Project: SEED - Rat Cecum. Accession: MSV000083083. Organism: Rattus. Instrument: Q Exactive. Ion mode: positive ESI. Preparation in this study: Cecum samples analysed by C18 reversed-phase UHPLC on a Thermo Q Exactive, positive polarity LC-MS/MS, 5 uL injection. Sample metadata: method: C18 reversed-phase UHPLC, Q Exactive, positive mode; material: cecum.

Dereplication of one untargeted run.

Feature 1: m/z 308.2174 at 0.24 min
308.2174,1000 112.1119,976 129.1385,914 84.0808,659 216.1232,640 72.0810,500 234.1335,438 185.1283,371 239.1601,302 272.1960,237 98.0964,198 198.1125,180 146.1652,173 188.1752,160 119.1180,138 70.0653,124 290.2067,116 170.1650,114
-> Ion C13H30N3O5+, likely [M+H]+ of C13H29N3O5; structure open. Likely class: Organooxygen compounds. Confidence 0.95.
Annotated peaks: 70.0653 C4H8N+ | 72.0810 C4H10N+ | 84.0808 C5H10N+ | 98.0964 C6H12N+ | 112.1119 C7H14N+ (loss of C6H16N2O5) | 119.1180 C5H15N2O+ (loss of C8H15NO4) | 129.1385 C7H17N2+ (loss of C6H13NO5) | 146.1652 C7H20N3+ (loss of C6H10O5) | 170.1650 C9H20N3+ (loss of C4H10O5) | 188.1752 C9H22N3O+ (loss of C4H8O4) | 198.1125 C10H16NO3+ (loss of C3H14N2O2) | 216.1232 C10H18NO4+ (loss of C3H12N2O) | 234.1335 C10H20NO5+ (loss of C3H10N2) | 239.1601 C9H23N2O5+ (loss of C4H7N) | 272.1960 C13H26N3O3+ (loss of 2 H2O) | 290.2067 C13H28N3O4+ (loss of H2O) | 308.2174 C13H30N3O5+ precursor

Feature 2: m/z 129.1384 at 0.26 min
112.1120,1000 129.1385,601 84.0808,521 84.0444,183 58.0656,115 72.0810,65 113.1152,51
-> Ion formula C7H17N2+; adduct and structure open. Confidence 1.00.
Annotated peaks: 58.0656 C3H8N+ (loss of C4H9N) | 72.0810 C4H10N+ (loss of C3H7N) | 84.0808 C5H10N+ (loss of C2H7N) | 112.1120 C7H14N+ (loss of NH3) | 129.1385 C7H17N2+ precursor

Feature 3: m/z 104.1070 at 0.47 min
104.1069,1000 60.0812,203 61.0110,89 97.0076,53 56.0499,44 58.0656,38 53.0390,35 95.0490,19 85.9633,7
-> Ion formula C5H14NO+; adduct and structure open. Likely class: Organonitrogen compounds. Possibly formed in the source. Confidence 1.00.
Annotated peaks: 53.0390 C4H5+ (loss of CH9NO) | 56.0499 C3H6N+ (loss of C2H8O) | 58.0656 C3H8N+ (loss of C2H6O) | 60.0812 C3H10N+ (loss of C2H4O) | 104.1069 C5H14NO+ precursor

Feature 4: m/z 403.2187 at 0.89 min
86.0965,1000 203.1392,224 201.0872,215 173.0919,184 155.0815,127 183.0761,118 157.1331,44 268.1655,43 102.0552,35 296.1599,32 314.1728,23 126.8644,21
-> Ion C17H31N4O7+, likely [M+H]+ of C17H30N4O7; structure open. Confidence 0.97.
Annotated peaks: 86.0965 C5H12N+ | 155.0815 C7H11N2O2+ | 157.1331 C8H17N2O+ | 173.0919 C7H13N2O3+ | 183.0761 C8H11N2O3+ | 201.0872 C8H13N2O4+ | 203.1392 C9H19N2O3+ | 268.1655 C13H22N3O3+ (loss of C4H9NO4)

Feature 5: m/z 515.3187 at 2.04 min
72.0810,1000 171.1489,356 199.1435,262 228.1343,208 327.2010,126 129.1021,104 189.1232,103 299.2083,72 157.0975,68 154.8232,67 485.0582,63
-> Ion C23H43N6O7+, likely [M+H]+ of C23H42N6O7; structure open. Confidence 0.93.
Annotated peaks: 72.0810 C4H10N+ | 129.1021 C6H13N2O+ | 157.0975 C7H13N2O2+ | 171.1489 C9H19N2O+ | 189.1232 C8H17N2O3+ | 199.1435 C10H19N2O2+ | 228.1343 C10H18N3O3+ | 299.2083 C14H27N4O3+

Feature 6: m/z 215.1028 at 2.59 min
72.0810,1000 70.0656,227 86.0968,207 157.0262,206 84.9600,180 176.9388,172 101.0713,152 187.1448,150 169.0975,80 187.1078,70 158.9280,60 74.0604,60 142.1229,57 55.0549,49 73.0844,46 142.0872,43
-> Ion formula C9H15N2O4+; adduct and structure open. Likely class: Carboxylic acids and derivatives. Confidence 0.99.
Annotated peaks: 55.0549 C4H7+ (loss of C5H8N2O4) | 70.0656 C4H8N+ (loss of C5H7NO4) | 72.0810 C4H10N+ (loss of C5H5NO4) | 74.0604 C3H8NO+ (loss of C6H7NO3) | 86.0968 C5H12N+ (loss of C4H3NO4) | 101.0713 C4H9N2O+ (loss of C5H6O3) | 142.0872 C7H12NO2+ (loss of C2H3NO2) | 169.0975 C8H13N2O2+ (loss of CH2O2) | 187.1078 C8H15N2O3+ (loss of CO)

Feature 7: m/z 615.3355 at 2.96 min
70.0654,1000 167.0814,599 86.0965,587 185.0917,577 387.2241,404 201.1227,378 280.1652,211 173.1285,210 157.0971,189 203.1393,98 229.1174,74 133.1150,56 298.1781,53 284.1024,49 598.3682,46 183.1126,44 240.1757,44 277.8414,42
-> Ion C27H47N6O10+, likely [M+H]+ of C27H46N6O10; structure open. Likely class: Polypeptides. Confidence 0.99.
Annotated peaks: 70.0654 C4H8N+ | 86.0965 C5H12N+ | 157.0971 C7H13N2O2+ | 167.0814 C8H11N2O2+ | 173.1285 C8H17N2O2+ | 183.1126 C9H15N2O2+ | 185.0917 C8H13N2O3+ | 201.1227 C9H17N2O3+ | 203.1393 C9H19N2O3+ | 229.1174 C10H17N2O4+ | 280.1652 C14H22N3O3+ | 284.1024 C15H14N3O3+ | 387.2241 C17H31N4O6+

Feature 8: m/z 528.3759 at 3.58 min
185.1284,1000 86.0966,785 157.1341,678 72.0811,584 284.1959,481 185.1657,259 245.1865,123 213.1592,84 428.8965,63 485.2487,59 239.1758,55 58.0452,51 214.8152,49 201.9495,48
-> Ion C26H50N5O6+, likely [M+H]+ of C26H49N5O6; structure open. Likely class: Carboxylic acids and derivatives. Confidence 0.99.
Annotated peaks: 72.0811 C4H10N+ | 86.0966 C5H12N+ | 157.1341 C8H17N2O+ | 185.1284 C9H17N2O2+ | 185.1657 C10H21N2O+ | 213.1592 C11H21N2O2+ | 239.1758 C13H23N2O2+ | 245.1865 C12H25N2O3+ | 284.1959 C14H26N3O3+

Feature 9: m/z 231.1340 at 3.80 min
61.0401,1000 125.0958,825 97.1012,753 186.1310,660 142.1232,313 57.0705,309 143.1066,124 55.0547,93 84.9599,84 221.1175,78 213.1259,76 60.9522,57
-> Ion C10H19N2O4+, likely [M+H]+ of C10H18N2O4; structure open. Confidence 0.97.
Annotated peaks: 55.0547 C4H7+ (loss of C6H12N2O4) | 57.0705 C4H9+ (loss of C6H10N2O4) | 97.1012 C7H13+ (loss of C3H6N2O4) | 125.0958 C8H13O+ (loss of C2H6N2O3) | 142.1232 C8H16NO+ (loss of C2H3NO3) | 143.1066 C8H15O2+ (loss of C2H4N2O2)

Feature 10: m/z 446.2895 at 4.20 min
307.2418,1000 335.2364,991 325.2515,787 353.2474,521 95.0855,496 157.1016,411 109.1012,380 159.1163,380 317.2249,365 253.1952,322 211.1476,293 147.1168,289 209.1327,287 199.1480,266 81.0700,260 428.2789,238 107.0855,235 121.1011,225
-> Ion formula C26H40NO5+; adduct and structure open. Likely class: Steroids and steroid derivatives. Confidence 0.99.
Annotated peaks: 81.0700 C6H9+ | 95.0855 C7H11+ | 107.0855 C8H11+ | 109.1012 C8H13+ | 121.1011 C9H13+ | 147.1168 C11H15+ | 157.1016 C12H13+ | 159.1163 C12H15+ | 199.1480 C15H19+ | 209.1327 C16H17+ | 211.1476 C16H19+ | 253.1952 C19H25+ (loss of C7H15NO5) | 307.2418 C23H31+ (loss of C3H9NO5) | 325.2515 C23H33O+ (loss of C3H7NO4) | 335.2364 C24H31O+ (loss of C2H9NO4) | 353.2474 C24H33O2+ (loss of C2H7NO3) | 428.2789 C26H38NO4+ (loss of H2O)

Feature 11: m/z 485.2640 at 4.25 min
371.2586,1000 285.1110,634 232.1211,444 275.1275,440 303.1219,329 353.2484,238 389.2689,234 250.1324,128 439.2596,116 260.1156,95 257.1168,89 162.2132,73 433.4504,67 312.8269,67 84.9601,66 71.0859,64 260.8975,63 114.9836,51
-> Formula C27H36N2O6 ([M+H]+), rings plus double bonds: 11. No structure assigned.
Annotated peaks: 71.0859 C5H11+ | 232.1211 C13H16N2O2+• | 257.1168 C16H17O3+ | 275.1275 C16H19O4+ | 285.1110 C17H17O4+ | 303.1219 C17H19O5+ (loss of C10H18N2O) | 353.2484 C24H33O2+ (loss of C3H4N2O4) | 371.2586 C24H35O3+ (loss of C3H2N2O3) | 389.2689 C24H37O4+ (loss of C3N2O2) | 439.2596 C26H35N2O4+ (loss of CH2O2)

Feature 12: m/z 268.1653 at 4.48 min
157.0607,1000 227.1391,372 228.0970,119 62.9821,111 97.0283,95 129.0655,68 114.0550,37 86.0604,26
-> Ion formula C13H22N3O3+; adduct and structure open. Another ion of the same compound would help confirm this. Confidence 0.98.
Annotated peaks: 97.0283 C5H5O2+ (loss of C8H17N3O) | 129.0655 C5H9N2O2+ (loss of C8H13NO) | 157.0607 C6H9N2O3+ (loss of C7H13N) | 227.1391 C11H19N2O3+ (loss of C2H3N)
